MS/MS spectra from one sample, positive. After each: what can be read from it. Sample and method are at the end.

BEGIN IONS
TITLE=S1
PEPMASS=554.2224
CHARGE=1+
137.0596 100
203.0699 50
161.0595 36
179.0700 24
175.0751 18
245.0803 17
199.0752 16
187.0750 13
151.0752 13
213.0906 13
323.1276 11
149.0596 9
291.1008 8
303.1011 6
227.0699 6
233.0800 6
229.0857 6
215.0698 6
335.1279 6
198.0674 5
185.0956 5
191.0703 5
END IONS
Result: Ion C26H36NO12+, likely [M+NH4]+ of C26H32O12; structure open. Eluted at 1.7 min.
Assigned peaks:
- m/z 137.0596 C8H9O2+
- m/z 149.0596 C9H9O2+
- m/z 151.0752 C9H11O2+
- m/z 161.0595 C10H9O2+
- m/z 175.0751 C11H11O2+
- m/z 179.0700 C10H11O3+
- m/z 185.0956 C13H13O+
- m/z 187.0750 C12H11O2+
- m/z 191.0703 C11H11O3+
- m/z 199.0752 C13H11O2+
- m/z 203.0699 C12H11O3+
- m/z 213.0906 C14H13O2+
- m/z 215.0698 C13H11O3+
- m/z 227.0699 C14H11O3+
- m/z 229.0857 C14H13O3+
- m/z 233.0800 C13H13O4+
- m/z 245.0803 C14H13O4+
- m/z 291.1008 C19H15O3+
- m/z 303.1011 C20H15O3+

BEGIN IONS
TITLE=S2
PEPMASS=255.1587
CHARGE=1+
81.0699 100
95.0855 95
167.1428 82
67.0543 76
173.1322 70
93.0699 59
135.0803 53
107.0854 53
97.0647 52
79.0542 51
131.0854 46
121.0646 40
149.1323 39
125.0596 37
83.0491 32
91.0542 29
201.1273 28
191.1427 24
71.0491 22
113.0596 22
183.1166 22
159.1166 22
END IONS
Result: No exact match. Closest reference: FA 12:2;O2 ([M+H]+ 229.1434), shifted by +26.0157 (+C2H2). Ion C14H23O4+, neutral C14H22O4. Treat the relationship as a lead only. Eluted at 2.3 min.
Assigned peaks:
- m/z 67.0543 C5H7+
- m/z 71.0491 C4H7O+
- m/z 79.0542 C6H7+
- m/z 81.0699 C6H9+
- m/z 83.0491 C5H7O+
- m/z 91.0542 C7H7+
- m/z 93.0699 C7H9+
- m/z 95.0855 C7H11+
- m/z 97.0647 C6H9O+
- m/z 107.0854 C8H11+
- m/z 113.0596 C6H9O2+
- m/z 121.0646 C8H9O+
- m/z 131.0854 C10H11+
- m/z 135.0803 C9H11O+
- m/z 149.1323 C11H17+
- m/z 159.1166 C12H15+
- m/z 173.1322 C13H17+
- m/z 183.1166 C14H15+
- m/z 191.1427 C13H19O+
- m/z 201.1273 C14H17O+

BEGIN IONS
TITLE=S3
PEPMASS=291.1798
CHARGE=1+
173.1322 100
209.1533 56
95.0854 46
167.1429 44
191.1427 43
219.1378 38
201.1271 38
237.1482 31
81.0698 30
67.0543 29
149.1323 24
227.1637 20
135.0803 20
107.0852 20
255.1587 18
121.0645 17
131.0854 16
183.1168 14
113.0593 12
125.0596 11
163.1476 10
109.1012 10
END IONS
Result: Ion C14H27O6+, likely [M+H]+ of C14H26O6; structure open. Eluted at 2.4 min.
Assigned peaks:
- m/z 67.0543 C5H7+
- m/z 81.0698 C6H9+
- m/z 95.0854 C7H11+
- m/z 107.0852 C8H11+
- m/z 109.1012 C8H13+
- m/z 113.0593 C6H9O2+
- m/z 121.0645 C8H9O+
- m/z 125.0596 C7H9O2+
- m/z 131.0854 C10H11+
- m/z 135.0803 C9H11O+
- m/z 149.1323 C11H17+
- m/z 163.1476 C12H19+
- m/z 167.1429 C11H19O+
- m/z 173.1322 C13H17+
- m/z 191.1427 C13H19O+
- m/z 201.1271 C14H17O+
- m/z 209.1533 C13H21O2+
- m/z 219.1378 C14H19O2+
- m/z 227.1637 C13H23O3+
- m/z 237.1482 C14H21O3+
- m/z 255.1587 C14H23O4+
Ranked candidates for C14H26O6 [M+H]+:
- 7% O=C(O)CC(O)CCCCCCCCC(O)CC(=O)O (in silico)
- 93% not listed

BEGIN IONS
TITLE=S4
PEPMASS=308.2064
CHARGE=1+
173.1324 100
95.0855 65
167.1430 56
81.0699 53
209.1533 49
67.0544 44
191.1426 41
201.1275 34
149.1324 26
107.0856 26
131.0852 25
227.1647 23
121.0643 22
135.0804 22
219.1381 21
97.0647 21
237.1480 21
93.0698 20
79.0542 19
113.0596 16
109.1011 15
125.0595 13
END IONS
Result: Ion C14H30NO6+, likely [M+NH4]+ of C14H26O6; structure open. Eluted at 2.4 min.
Assigned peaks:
- m/z 67.0544 C5H7+
- m/z 79.0542 C6H7+
- m/z 81.0699 C6H9+
- m/z 93.0698 C7H9+
- m/z 95.0855 C7H11+
- m/z 97.0647 C6H9O+
- m/z 107.0856 C8H11+
- m/z 109.1011 C8H13+
- m/z 113.0596 C6H9O2+
- m/z 121.0643 C8H9O+
- m/z 125.0595 C7H9O2+
- m/z 131.0852 C10H11+
- m/z 135.0804 C9H11O+
- m/z 149.1324 C11H17+
- m/z 167.1430 C11H19O+
- m/z 173.1324 C13H17+
- m/z 191.1426 C13H19O+
- m/z 209.1533 C13H21O2+
- m/z 219.1381 C14H19O2+
- m/z 227.1647 C13H23O3+
- m/z 237.1480 C14H21O3+

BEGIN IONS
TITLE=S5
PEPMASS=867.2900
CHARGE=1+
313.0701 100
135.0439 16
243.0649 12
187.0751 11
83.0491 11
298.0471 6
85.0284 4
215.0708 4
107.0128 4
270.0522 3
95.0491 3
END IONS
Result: Composition C40H51O21+; not identified further. Likely class: Flavonoids. Eluted at 4.7 min.
Assigned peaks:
- m/z 83.0491 C5H7O+
- m/z 135.0439 C8H7O2+
- m/z 187.0751 C12H11O2+
- m/z 243.0649 C14H11O4+
- m/z 313.0701 C17H13O6+

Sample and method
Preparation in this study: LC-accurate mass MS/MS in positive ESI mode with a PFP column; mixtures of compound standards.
Sample metadata: method: positive ESI, PFP column; run type: standard; material: mixture of reference compounds (metabolites and exposome chemicals)
Data set: 2022 CASMI Contest - Raw Data
Keywords: CASMI Metabolomics
